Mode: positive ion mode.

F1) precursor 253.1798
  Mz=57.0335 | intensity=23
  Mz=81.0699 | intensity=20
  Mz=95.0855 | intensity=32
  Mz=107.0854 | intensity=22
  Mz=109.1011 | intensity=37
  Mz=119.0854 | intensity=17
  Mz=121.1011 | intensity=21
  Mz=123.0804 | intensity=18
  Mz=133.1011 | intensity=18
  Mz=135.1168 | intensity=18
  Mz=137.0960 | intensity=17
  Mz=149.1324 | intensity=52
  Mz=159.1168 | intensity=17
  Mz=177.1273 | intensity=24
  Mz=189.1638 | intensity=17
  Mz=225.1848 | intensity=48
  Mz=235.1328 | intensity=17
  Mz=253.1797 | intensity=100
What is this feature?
Ion formula C15H25O3+; adduct and structure open. Eluted at 477 s.
Assigned peaks: 57.0335 = C3H5O+ | 81.0699 = C6H9+ | 95.0855 = C7H11+ | 107.0854 = C8H11+ | 109.1011 = C8H13+ | 119.0854 = C9H11+ | 133.1011 = C10H13+ | 135.1168 = C10H15+ | 137.0960 = C9H13O+ | 149.1324 = C11H17+ | 159.1168 = C12H15+ | 177.1273 = C12H17O+ | 189.1638 = C14H21+ | 225.1848 = C14H25O2+ | 253.1797 = C15H25O3+ (precursor)

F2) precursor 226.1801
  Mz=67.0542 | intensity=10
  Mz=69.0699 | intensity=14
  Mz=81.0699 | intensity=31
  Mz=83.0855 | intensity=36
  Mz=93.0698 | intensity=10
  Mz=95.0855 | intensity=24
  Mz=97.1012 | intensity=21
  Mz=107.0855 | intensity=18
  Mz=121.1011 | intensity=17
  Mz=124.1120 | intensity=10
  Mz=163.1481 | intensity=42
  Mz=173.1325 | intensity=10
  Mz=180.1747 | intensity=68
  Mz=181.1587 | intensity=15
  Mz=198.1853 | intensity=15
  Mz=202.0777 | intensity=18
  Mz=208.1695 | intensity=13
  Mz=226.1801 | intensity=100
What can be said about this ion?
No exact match. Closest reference: FA 13:1;O2 ([M+H-H2O]+ 227.1642), shifted by -0.9840 (+HN -O). (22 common, 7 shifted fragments) Ion formula C13H24NO2+. The link is tentative. Eluted at 506 s.
Assigned peaks: 67.0542 = C5H7+ | 69.0699 = C5H9+ | 81.0699 = C6H9+ | 83.0855 = C6H11+ | 93.0698 = C7H9+ | 95.0855 = C7H11+ | 97.1012 = C7H13+ | 107.0855 = C8H11+ | 124.1120 = C8H14N+ | 163.1481 = C12H19+ | 180.1747 = C12H22N+ | 181.1587 = C12H21O+ | 226.1801 = C13H24NO2+ (precursor)

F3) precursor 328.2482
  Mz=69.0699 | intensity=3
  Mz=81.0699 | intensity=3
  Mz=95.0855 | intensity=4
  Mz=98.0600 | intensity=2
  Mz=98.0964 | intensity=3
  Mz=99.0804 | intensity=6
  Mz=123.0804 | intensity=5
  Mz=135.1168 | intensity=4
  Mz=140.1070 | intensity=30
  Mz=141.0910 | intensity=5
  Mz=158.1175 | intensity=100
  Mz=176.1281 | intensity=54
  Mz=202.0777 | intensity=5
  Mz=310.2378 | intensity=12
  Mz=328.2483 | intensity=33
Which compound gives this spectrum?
C18H33NO4, [M+H]+: CC(C)CC1NC(=O)CCCCCCCC(C)OC(=O)CC1O or an isomer (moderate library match). Eluted at 497 s.
Assigned peaks: 135.1168 = C10H15+ | 140.1070 = C8H14NO+ | 158.1175 = C8H16NO2+ | 176.1281 = C8H18NO3+ | 310.2378 = C18H32NO3+ | 328.2483 = C18H34NO4+ (precursor)

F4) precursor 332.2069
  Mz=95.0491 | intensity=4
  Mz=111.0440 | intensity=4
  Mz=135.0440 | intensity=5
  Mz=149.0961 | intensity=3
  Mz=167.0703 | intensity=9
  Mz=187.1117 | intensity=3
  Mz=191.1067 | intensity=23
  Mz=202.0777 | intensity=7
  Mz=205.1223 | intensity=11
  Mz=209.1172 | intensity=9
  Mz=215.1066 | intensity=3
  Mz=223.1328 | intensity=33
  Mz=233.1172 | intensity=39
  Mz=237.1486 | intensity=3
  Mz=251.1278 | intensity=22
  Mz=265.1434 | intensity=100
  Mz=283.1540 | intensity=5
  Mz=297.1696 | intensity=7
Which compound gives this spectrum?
Likely formula C16H26O6 ([M+NH4]+, ion C16H30NO6+). Eluted at 473 s.
Assigned peaks: 111.0440 = C6H7O2+ | 135.0440 = C8H7O2+ | 167.0703 = C9H11O3+ | 205.1223 = C13H17O2+ | 223.1328 = C13H19O3+ | 233.1172 = C14H17O3+ | 251.1278 = C14H19O4+ | 265.1434 = C15H21O4+ | 283.1540 = C15H23O5+ | 297.1696 = C16H25O5+

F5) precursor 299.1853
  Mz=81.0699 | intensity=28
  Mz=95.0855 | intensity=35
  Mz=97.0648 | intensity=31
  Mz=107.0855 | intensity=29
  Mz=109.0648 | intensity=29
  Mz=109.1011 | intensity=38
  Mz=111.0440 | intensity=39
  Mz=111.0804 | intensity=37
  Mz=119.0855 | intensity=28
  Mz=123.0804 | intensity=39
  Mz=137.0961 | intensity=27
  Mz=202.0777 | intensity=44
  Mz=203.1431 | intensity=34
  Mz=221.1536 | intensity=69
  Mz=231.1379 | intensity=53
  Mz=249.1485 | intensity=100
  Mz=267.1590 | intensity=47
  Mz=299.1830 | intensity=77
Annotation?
Unassigned. Eluted at 496 s.

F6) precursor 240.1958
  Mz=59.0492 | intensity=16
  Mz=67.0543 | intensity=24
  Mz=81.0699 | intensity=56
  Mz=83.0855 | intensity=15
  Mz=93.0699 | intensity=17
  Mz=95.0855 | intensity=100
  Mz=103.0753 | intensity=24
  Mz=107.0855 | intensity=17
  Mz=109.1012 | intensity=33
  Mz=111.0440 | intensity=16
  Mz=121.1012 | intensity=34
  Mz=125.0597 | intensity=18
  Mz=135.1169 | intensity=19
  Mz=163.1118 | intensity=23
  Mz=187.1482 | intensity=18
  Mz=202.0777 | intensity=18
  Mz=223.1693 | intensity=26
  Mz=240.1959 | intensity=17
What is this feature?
Ion formula C14H26NO2+; adduct and structure open. Eluted at 477 s.
Assigned peaks: 59.0492 = C3H7O+ | 67.0543 = C5H7+ | 81.0699 = C6H9+ | 83.0855 = C6H11+ | 93.0699 = C7H9+ | 95.0855 = C7H11+ | 103.0753 = C5H11O2+ | 107.0855 = C8H11+ | 109.1012 = C8H13+ | 111.0440 = C6H7O2+ | 125.0597 = C7H9O2+ | 135.1169 = C10H15+ | 163.1118 = C11H15O+ | 187.1482 = C14H19+ | 223.1693 = C14H23O2+ | 240.1959 = C14H26NO2+ (precursor)

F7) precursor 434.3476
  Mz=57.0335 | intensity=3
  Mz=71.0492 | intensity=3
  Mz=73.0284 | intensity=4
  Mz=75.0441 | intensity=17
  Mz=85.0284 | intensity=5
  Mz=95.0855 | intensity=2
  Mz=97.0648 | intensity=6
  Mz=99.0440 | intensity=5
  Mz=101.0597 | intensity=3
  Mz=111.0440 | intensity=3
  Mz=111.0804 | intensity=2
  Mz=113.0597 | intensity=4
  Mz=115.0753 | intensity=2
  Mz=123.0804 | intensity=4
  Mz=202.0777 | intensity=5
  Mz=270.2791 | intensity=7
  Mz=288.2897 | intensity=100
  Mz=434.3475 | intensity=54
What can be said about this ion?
Ion formula C23H48NO6+; adduct and structure open. Eluted at 484 s.
Assigned peaks: 75.0441 = C3H7O2+ | 85.0284 = C4H5O2+ | 97.0648 = C6H9O+ | 99.0440 = C5H7O2+ | 270.2791 = C17H36NO+ | 288.2897 = C17H38NO2+ | 434.3475 = C23H48NO6+ (precursor)

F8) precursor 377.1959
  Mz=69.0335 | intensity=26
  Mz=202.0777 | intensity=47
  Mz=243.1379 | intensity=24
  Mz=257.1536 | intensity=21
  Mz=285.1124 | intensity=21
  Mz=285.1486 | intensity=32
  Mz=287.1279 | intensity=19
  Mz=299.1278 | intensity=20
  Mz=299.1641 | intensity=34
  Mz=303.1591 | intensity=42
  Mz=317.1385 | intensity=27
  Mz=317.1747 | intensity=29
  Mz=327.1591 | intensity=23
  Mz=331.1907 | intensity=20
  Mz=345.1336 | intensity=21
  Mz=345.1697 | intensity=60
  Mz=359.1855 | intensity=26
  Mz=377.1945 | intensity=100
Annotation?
Ion formula C21H29O6+; adduct and structure open. Eluted at 477 s.
Assigned peaks: 69.0335 = C4H5O+ | 243.1379 = C16H19O2+ | 257.1536 = C17H21O2+ | 285.1486 = C18H21O3+ | 287.1279 = C17H19O4+ | 299.1278 = C18H19O4+ | 299.1641 = C19H23O3+ | 303.1591 = C18H23O4+ | 317.1385 = C18H21O5+ | 317.1747 = C19H25O4+ | 327.1591 = C20H23O4+ | 331.1907 = C20H27O4+ | 345.1697 = C20H25O5+ | 359.1855 = C21H27O5+ | 377.1945 = C21H29O6+ (precursor)

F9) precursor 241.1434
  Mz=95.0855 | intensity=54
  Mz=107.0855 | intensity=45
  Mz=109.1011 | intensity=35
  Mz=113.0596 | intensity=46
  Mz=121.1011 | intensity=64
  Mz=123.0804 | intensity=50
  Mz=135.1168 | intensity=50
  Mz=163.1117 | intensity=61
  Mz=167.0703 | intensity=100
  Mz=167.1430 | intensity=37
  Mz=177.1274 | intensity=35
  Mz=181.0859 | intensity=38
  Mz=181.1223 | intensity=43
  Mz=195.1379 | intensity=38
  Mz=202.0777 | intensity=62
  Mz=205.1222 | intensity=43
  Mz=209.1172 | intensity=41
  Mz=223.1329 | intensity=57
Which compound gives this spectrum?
Likely formula C13H20O4 ([M+H]+, ion C13H21O4+). Eluted at 468 s.
Assigned peaks: 95.0855 = C7H11+ | 107.0855 = C8H11+ | 109.1011 = C8H13+ | 113.0596 = C6H9O2+ | 135.1168 = C10H15+ | 163.1117 = C11H15O+ | 167.0703 = C9H11O3+ | 167.1430 = C11H19O+ | 177.1274 = C12H17O+ | 181.0859 = C10H13O3+ | 181.1223 = C11H17O2+ | 195.1379 = C12H19O2+ | 205.1222 = C13H17O2+ | 209.1172 = C12H17O3+ | 223.1329 = C13H19O3+

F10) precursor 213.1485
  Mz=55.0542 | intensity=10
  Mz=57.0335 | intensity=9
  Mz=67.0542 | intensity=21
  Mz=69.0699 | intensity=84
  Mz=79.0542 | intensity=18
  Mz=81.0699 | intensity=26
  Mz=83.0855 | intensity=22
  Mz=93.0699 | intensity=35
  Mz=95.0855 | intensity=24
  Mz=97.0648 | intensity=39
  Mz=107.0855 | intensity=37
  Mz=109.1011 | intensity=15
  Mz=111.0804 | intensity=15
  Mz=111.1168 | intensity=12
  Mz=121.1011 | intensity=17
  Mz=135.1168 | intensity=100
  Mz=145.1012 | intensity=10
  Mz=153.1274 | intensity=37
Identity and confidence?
Ion formula C12H21O3+; adduct and structure open. Eluted at 500 s.
Assigned peaks: 55.0542 = C4H7+ | 57.0335 = C3H5O+ | 67.0542 = C5H7+ | 69.0699 = C5H9+ | 79.0542 = C6H7+ | 81.0699 = C6H9+ | 83.0855 = C6H11+ | 93.0699 = C7H9+ | 95.0855 = C7H11+ | 97.0648 = C6H9O+ | 107.0855 = C8H11+ | 109.1011 = C8H13+ | 111.0804 = C7H11O+ | 111.1168 = C8H15+ | 135.1168 = C10H15+ | 145.1012 = C11H13+ | 153.1274 = C10H17O+

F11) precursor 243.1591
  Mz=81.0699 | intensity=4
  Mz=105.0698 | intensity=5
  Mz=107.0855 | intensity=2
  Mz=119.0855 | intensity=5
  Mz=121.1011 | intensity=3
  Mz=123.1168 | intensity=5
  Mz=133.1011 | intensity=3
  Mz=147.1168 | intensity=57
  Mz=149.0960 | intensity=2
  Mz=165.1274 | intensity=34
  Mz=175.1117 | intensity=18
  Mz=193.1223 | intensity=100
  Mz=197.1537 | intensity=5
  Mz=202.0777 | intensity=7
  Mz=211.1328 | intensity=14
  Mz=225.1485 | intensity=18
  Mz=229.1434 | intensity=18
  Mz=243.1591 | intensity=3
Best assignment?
Ion formula C13H23O4+; adduct and structure open. Eluted at 474 s.
Assigned peaks: 105.0698 = C8H9+ | 119.0855 = C9H11+ | 123.1168 = C9H15+ | 147.1168 = C11H15+ | 165.1274 = C11H17O+ | 175.1117 = C12H15O+ | 193.1223 = C12H17O2+ | 197.1537 = C12H21O2+ | 211.1328 = C12H19O3+ | 225.1485 = C13H21O3+ | 229.1434 = C12H21O4+ | 243.1591 = C13H23O4+ (precursor)

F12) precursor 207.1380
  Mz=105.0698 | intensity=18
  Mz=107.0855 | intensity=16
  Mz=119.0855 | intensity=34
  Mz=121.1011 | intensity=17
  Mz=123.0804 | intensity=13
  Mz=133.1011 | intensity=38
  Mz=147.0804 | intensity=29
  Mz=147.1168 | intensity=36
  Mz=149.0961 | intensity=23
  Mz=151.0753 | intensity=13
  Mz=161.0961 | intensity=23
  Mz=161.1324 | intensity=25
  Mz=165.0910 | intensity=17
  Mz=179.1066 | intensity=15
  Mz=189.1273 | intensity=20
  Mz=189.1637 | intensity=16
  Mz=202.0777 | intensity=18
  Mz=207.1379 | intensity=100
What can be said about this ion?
Ion formula C13H19O2+; adduct and structure open. Eluted at 487 s.
Assigned peaks: 105.0698 = C8H9+ | 107.0855 = C8H11+ | 119.0855 = C9H11+ | 133.1011 = C10H13+ | 147.0804 = C10H11O+ | 147.1168 = C11H15+ | 149.0961 = C10H13O+ | 151.0753 = C9H11O2+ | 161.0961 = C11H13O+ | 161.1324 = C12H17+ | 165.0910 = C10H13O2+ | 179.1066 = C11H15O2+ | 189.1273 = C13H17O+ | 207.1379 = C13H19O2+ (precursor)

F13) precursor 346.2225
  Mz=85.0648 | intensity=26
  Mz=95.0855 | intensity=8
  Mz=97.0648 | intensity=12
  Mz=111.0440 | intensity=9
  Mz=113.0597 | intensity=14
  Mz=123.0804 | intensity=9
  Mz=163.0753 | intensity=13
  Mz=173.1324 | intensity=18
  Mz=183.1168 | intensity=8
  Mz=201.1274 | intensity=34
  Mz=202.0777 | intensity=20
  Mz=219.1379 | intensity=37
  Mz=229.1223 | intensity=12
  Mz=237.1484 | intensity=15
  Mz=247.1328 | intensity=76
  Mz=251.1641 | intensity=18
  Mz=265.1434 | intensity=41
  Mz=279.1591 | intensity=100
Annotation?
Likely formula C17H28O6 ([M+NH4]+, ion C17H32NO6+). Eluted at 487 s.
Assigned peaks: 85.0648 = C5H9O+ | 95.0855 = C7H11+ | 97.0648 = C6H9O+ | 111.0440 = C6H7O2+ | 113.0597 = C6H9O2+ | 163.0753 = C10H11O2+ | 173.1324 = C13H17+ | 183.1168 = C14H15+ | 201.1274 = C14H17O+ | 219.1379 = C14H19O2+ | 229.1223 = C15H17O2+ | 237.1484 = C14H21O3+ | 247.1328 = C15H19O3+ | 251.1641 = C15H23O3+ | 265.1434 = C15H21O4+ | 279.1591 = C16H23O4+

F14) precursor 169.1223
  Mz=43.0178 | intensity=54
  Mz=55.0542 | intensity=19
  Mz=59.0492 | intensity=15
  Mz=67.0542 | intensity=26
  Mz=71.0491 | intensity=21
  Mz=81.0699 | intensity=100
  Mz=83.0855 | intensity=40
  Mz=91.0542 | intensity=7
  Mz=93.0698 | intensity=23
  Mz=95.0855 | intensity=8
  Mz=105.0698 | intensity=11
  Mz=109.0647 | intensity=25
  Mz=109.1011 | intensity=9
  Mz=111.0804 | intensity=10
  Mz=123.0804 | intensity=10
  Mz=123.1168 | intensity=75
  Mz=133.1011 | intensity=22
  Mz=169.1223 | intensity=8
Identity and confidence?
Ion formula C10H17O2+; adduct and structure open. Eluted at 478 s.
Assigned peaks: 43.0178 = C2H3O+ | 55.0542 = C4H7+ | 59.0492 = C3H7O+ | 67.0542 = C5H7+ | 71.0491 = C4H7O+ | 81.0699 = C6H9+ | 83.0855 = C6H11+ | 91.0542 = C7H7+ | 93.0698 = C7H9+ | 95.0855 = C7H11+ | 105.0698 = C8H9+ | 109.0647 = C7H9O+ | 109.1011 = C8H13+ | 111.0804 = C7H11O+ | 123.1168 = C9H15+ | 133.1011 = C10H13+ | 169.1223 = C10H17O2+ (precursor)

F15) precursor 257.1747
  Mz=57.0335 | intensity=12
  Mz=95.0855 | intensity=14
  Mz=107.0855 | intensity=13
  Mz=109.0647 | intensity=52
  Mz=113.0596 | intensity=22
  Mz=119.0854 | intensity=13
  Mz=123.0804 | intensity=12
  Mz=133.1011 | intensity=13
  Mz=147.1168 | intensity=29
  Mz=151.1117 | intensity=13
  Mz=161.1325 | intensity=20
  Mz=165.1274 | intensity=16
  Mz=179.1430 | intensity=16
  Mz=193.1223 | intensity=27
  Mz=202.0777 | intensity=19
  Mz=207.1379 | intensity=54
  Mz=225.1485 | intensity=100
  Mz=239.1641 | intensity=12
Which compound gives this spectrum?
Ion formula C14H25O4+; adduct and structure open. Eluted at 491 s.
Assigned peaks: 57.0335 = C3H5O+ | 95.0855 = C7H11+ | 107.0855 = C8H11+ | 109.0647 = C7H9O+ | 113.0596 = C6H9O2+ | 119.0854 = C9H11+ | 133.1011 = C10H13+ | 147.1168 = C11H15+ | 151.1117 = C10H15O+ | 161.1325 = C12H17+ | 165.1274 = C11H17O+ | 179.1430 = C12H19O+ | 193.1223 = C12H17O2+ | 207.1379 = C13H19O2+ | 225.1485 = C13H21O3+ | 239.1641 = C14H23O3+

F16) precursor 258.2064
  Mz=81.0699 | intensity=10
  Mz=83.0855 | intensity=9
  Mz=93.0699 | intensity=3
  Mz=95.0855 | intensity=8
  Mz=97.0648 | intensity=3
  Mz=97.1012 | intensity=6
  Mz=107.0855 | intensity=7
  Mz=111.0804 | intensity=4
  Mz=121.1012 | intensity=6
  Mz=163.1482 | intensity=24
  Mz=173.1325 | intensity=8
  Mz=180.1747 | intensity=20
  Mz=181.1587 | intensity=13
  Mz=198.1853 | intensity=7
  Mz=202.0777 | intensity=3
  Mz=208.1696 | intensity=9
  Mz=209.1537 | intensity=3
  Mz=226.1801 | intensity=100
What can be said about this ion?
Ion formula C14H28NO3+; adduct and structure open. Likely class: Fatty Acyls. Eluted at 506 s.
Assigned peaks: 81.0699 = C6H9+ | 83.0855 = C6H11+ | 95.0855 = C7H11+ | 97.1012 = C7H13+ | 107.0855 = C8H11+ | 163.1482 = C12H19+ | 173.1325 = C13H17+ | 180.1747 = C12H22N+ | 181.1587 = C12H21O+ | 198.1853 = C12H24NO+ | 208.1696 = C13H22NO+ | 226.1801 = C13H24NO2+

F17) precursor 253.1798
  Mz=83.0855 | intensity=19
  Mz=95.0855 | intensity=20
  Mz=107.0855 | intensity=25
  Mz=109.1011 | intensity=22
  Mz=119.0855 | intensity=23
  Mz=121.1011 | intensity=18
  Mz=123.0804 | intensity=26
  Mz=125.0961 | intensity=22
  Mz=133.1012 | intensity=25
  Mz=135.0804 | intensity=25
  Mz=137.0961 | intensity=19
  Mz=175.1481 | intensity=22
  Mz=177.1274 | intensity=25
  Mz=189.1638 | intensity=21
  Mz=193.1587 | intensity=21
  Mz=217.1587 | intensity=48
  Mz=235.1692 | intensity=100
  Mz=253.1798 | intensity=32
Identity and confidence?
Ion formula C15H25O3+; adduct and structure open. Eluted at 504 s.
Assigned peaks: 83.0855 = C6H11+ | 95.0855 = C7H11+ | 107.0855 = C8H11+ | 109.1011 = C8H13+ | 119.0855 = C9H11+ | 125.0961 = C8H13O+ | 133.1012 = C10H13+ | 135.0804 = C9H11O+ | 137.0961 = C9H13O+ | 175.1481 = C13H19+ | 177.1274 = C12H17O+ | 189.1638 = C14H21+ | 193.1587 = C13H21O+ | 217.1587 = C15H21O+ | 235.1692 = C15H23O2+ | 253.1798 = C15H25O3+ (precursor)

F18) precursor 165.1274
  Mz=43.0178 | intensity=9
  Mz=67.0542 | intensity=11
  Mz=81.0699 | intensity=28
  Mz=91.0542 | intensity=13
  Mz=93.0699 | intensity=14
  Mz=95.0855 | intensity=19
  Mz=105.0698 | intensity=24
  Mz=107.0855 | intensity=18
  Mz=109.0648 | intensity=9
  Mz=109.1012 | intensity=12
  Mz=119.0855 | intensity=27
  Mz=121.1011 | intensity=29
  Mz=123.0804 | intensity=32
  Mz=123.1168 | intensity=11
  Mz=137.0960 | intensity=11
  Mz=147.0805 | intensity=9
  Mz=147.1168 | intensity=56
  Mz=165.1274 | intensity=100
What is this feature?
Ion formula C11H17O+; adduct and structure open. Likely class: Organooxygen compounds. Eluted at 502 s.
Assigned peaks: 43.0178 = C2H3O+ | 67.0542 = C5H7+ | 81.0699 = C6H9+ | 91.0542 = C7H7+ | 93.0699 = C7H9+ | 95.0855 = C7H11+ | 105.0698 = C8H9+ | 107.0855 = C8H11+ | 109.0648 = C7H9O+ | 109.1012 = C8H13+ | 119.0855 = C9H11+ | 123.1168 = C9H15+ | 137.0960 = C9H13O+ | 147.1168 = C11H15+ | 165.1274 = C11H17O+ (precursor)

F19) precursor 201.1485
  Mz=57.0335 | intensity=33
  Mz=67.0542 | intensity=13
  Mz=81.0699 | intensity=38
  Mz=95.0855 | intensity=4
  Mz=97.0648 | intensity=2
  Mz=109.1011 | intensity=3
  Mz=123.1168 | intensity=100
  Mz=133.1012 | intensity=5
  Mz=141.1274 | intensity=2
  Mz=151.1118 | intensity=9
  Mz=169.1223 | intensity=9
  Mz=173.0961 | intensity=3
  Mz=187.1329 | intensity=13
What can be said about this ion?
Likely formula C11H20O3 ([M+H]+, ion C11H21O3+). Eluted at 490 s.
Assigned peaks: 57.0335 = C3H5O+ | 67.0542 = C5H7+ | 81.0699 = C6H9+ | 123.1168 = C9H15+ | 133.1012 = C10H13+ | 151.1118 = C10H15O+ | 169.1223 = C10H17O2+ | 187.1329 = C10H19O3+

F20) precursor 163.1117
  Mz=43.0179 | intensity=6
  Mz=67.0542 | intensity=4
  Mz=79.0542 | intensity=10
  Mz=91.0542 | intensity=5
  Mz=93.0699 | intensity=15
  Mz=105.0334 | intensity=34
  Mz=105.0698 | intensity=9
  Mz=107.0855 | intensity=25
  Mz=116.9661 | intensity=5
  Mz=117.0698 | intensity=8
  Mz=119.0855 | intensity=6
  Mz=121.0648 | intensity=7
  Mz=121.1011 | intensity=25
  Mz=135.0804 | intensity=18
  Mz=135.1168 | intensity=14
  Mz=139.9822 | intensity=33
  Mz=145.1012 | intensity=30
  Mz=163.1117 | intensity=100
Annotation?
Ion formula C11H15O+; adduct and structure open. Eluted at 494 s.
Assigned peaks: 43.0179 = C2H3O+ | 67.0542 = C5H7+ | 79.0542 = C6H7+ | 91.0542 = C7H7+ | 93.0699 = C7H9+ | 105.0334 = C7H5O+ | 105.0698 = C8H9+ | 107.0855 = C8H11+ | 117.0698 = C9H9+ | 119.0855 = C9H11+ | 121.0648 = C8H9O+ | 135.0804 = C9H11O+ | 135.1168 = C10H15+ | 145.1012 = C11H13+ | 163.1117 = C11H15O+ (precursor)

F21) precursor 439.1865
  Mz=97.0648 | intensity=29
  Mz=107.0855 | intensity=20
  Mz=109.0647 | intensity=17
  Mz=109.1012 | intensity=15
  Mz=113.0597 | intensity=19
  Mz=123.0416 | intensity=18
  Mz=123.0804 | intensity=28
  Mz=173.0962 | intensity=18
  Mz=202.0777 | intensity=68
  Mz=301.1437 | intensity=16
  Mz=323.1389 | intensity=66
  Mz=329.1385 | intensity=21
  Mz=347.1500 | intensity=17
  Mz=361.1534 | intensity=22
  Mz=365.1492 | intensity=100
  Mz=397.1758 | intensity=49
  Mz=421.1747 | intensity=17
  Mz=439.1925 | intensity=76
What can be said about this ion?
Unassigned. Eluted at 470 s.

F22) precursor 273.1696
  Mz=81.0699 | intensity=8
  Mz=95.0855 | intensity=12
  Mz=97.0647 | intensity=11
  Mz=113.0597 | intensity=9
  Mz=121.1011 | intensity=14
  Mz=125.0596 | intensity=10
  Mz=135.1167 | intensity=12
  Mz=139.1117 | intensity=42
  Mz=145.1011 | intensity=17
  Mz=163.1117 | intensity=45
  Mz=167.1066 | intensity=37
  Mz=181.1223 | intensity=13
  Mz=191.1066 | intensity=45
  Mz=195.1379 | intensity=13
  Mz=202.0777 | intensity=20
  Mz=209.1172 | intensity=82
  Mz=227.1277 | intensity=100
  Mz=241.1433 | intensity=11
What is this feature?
Likely formula C14H24O5 ([M+H]+, ion C14H25O5+). Eluted at 494 s.
Assigned peaks: 81.0699 = C6H9+ | 95.0855 = C7H11+ | 97.0647 = C6H9O+ | 113.0597 = C6H9O2+ | 125.0596 = C7H9O2+ | 135.1167 = C10H15+ | 139.1117 = C9H15O+ | 145.1011 = C11H13+ | 163.1117 = C11H15O+ | 167.1066 = C10H15O2+ | 181.1223 = C11H17O2+ | 191.1066 = C12H15O2+ | 195.1379 = C12H19O2+ | 209.1172 = C12H17O3+ | 227.1277 = C12H19O4+ | 241.1433 = C13H21O4+

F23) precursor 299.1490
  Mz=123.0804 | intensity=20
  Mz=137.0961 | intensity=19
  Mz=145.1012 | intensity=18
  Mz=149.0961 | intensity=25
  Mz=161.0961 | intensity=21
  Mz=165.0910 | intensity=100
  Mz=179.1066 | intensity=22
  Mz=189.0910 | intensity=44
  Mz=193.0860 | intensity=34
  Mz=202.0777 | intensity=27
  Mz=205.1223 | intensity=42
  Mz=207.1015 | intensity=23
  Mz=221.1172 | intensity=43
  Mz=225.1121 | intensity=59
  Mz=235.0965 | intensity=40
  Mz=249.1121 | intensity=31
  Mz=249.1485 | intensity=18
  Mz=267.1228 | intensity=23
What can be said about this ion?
Likely formula C15H22O6 ([M+H]+, ion C15H23O6+). Eluted at 485 s.
Assigned peaks: 137.0961 = C9H13O+ | 145.1012 = C11H13+ | 149.0961 = C10H13O+ | 161.0961 = C11H13O+ | 165.0910 = C10H13O2+ | 179.1066 = C11H15O2+ | 189.0910 = C12H13O2+ | 193.0860 = C11H13O3+ | 205.1223 = C13H17O2+ | 207.1015 = C12H15O3+ | 221.1172 = C13H17O3+ | 225.1121 = C12H17O4+ | 235.0965 = C13H15O4+ | 249.1121 = C14H17O4+ | 267.1228 = C14H19O5+

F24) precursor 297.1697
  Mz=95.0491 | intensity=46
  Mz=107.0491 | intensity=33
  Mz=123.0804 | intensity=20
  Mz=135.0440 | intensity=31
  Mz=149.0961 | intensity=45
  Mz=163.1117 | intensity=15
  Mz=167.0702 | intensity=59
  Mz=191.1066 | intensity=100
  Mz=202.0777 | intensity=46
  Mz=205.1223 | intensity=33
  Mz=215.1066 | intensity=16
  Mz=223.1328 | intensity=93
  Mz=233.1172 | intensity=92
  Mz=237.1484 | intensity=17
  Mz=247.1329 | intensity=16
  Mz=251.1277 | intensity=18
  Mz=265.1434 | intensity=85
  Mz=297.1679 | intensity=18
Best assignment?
Ion formula C16H25O5+; adduct and structure open. Eluted at 473 s.
Assigned peaks: 95.0491 = C6H7O+ | 107.0491 = C7H7O+ | 135.0440 = C8H7O2+ | 149.0961 = C10H13O+ | 163.1117 = C11H15O+ | 167.0702 = C9H11O3+ | 191.1066 = C12H15O2+ | 205.1223 = C13H17O2+ | 215.1066 = C14H15O2+ | 223.1328 = C13H19O3+ | 233.1172 = C14H17O3+ | 237.1484 = C14H21O3+ | 247.1329 = C15H19O3+ | 251.1277 = C14H19O4+ | 265.1434 = C15H21O4+ | 297.1679 = C16H25O5+ (precursor)

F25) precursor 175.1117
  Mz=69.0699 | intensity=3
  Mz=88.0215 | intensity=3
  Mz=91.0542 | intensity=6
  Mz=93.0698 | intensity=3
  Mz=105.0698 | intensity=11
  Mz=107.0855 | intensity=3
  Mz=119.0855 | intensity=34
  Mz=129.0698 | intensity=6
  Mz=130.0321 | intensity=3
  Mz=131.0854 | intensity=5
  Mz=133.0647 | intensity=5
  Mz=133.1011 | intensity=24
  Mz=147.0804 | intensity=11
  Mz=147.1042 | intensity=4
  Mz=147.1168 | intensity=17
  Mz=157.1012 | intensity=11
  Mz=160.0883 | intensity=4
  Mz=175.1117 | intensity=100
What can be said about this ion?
Ion formula C12H15O+; adduct and structure open. Eluted at 496 s.
Assigned peaks: 69.0699 = C5H9+ | 91.0542 = C7H7+ | 93.0698 = C7H9+ | 105.0698 = C8H9+ | 107.0855 = C8H11+ | 119.0855 = C9H11+ | 129.0698 = C10H9+ | 131.0854 = C10H11+ | 133.0647 = C9H9O+ | 133.1011 = C10H13+ | 147.0804 = C10H11O+ | 147.1168 = C11H15+ | 157.1012 = C12H13+ | 160.0883 = C11H12O+• | 175.1117 = C12H15O+ (precursor)

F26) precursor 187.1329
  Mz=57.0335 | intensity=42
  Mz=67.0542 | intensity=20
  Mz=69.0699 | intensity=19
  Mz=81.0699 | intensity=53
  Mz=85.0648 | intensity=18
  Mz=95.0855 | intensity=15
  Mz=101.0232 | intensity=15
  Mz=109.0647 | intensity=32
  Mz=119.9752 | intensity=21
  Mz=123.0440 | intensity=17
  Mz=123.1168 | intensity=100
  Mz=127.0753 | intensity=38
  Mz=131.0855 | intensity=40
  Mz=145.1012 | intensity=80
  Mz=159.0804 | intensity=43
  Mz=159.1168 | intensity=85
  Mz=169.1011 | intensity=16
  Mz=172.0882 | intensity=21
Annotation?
Likely formula C10H18O3 ([M+H]+, ion C10H19O3+). Eluted at 490 s.
Assigned peaks: 57.0335 = C3H5O+ | 67.0542 = C5H7+ | 69.0699 = C5H9+ | 81.0699 = C6H9+ | 85.0648 = C5H9O+ | 95.0855 = C7H11+ | 101.0232 = C4H5O3+ | 109.0647 = C7H9O+ | 123.1168 = C9H15+ | 127.0753 = C7H11O2+

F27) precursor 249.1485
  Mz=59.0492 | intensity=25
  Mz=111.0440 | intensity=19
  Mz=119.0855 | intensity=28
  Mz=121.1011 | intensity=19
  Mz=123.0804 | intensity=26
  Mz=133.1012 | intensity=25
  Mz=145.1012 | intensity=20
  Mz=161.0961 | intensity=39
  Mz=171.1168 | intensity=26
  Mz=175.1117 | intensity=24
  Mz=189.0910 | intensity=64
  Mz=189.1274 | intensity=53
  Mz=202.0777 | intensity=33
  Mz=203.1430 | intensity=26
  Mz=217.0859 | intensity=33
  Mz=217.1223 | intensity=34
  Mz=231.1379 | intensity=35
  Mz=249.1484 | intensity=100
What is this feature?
Ion formula C15H21O3+; adduct and structure open. Eluted at 482 s.
Assigned peaks: 59.0492 = C3H7O+ | 111.0440 = C6H7O2+ | 119.0855 = C9H11+ | 133.1012 = C10H13+ | 145.1012 = C11H13+ | 161.0961 = C11H13O+ | 171.1168 = C13H15+ | 175.1117 = C12H15O+ | 189.0910 = C12H13O2+ | 189.1274 = C13H17O+ | 203.1430 = C14H19O+ | 217.1223 = C14H17O2+ | 231.1379 = C15H19O2+ | 249.1484 = C15H21O3+ (precursor)

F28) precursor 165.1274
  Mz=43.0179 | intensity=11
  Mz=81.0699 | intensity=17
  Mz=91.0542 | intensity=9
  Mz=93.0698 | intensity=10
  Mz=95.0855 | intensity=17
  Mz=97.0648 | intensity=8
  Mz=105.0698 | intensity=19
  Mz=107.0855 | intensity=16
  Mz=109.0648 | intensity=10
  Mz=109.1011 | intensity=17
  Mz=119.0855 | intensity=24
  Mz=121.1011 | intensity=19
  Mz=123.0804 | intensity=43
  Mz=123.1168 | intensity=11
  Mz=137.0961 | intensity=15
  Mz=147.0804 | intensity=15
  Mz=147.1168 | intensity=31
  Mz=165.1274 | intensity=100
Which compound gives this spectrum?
Ion formula C11H17O+; adduct and structure open. Likely class: Organooxygen compounds. Eluted at 474 s.
Assigned peaks: 43.0179 = C2H3O+ | 81.0699 = C6H9+ | 91.0542 = C7H7+ | 93.0698 = C7H9+ | 95.0855 = C7H11+ | 97.0648 = C6H9O+ | 105.0698 = C8H9+ | 107.0855 = C8H11+ | 109.0648 = C7H9O+ | 109.1011 = C8H13+ | 119.0855 = C9H11+ | 123.1168 = C9H15+ | 137.0961 = C9H13O+ | 147.1168 = C11H15+ | 165.1274 = C11H17O+ (precursor)

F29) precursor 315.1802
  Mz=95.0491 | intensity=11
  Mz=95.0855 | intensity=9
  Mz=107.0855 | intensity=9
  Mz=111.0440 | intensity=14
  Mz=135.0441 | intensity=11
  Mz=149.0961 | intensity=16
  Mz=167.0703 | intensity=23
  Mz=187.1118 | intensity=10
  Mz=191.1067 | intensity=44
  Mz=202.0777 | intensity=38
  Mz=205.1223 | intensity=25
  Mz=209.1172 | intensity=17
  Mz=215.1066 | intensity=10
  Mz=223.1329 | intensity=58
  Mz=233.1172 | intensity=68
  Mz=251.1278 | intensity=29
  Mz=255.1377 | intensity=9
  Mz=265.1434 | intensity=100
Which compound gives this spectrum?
Likely formula C16H26O6 ([M+H]+, ion C16H27O6+). Eluted at 473 s.
Assigned peaks: 95.0491 = C6H7O+ | 95.0855 = C7H11+ | 107.0855 = C8H11+ | 111.0440 = C6H7O2+ | 135.0441 = C8H7O2+ | 149.0961 = C10H13O+ | 167.0703 = C9H11O3+ | 187.1118 = C13H15O+ | 205.1223 = C13H17O2+ | 209.1172 = C12H17O3+ | 215.1066 = C14H15O2+ | 223.1329 = C13H19O3+ | 233.1172 = C14H17O3+ | 251.1278 = C14H19O4+ | 265.1434 = C15H21O4+

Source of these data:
Source given for the study: environmental samples
Preparation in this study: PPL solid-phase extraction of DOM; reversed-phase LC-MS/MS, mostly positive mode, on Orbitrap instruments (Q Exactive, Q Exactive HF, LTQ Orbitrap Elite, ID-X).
Extract: PPL solid-phase extraction
Method: laboratory 19
Material: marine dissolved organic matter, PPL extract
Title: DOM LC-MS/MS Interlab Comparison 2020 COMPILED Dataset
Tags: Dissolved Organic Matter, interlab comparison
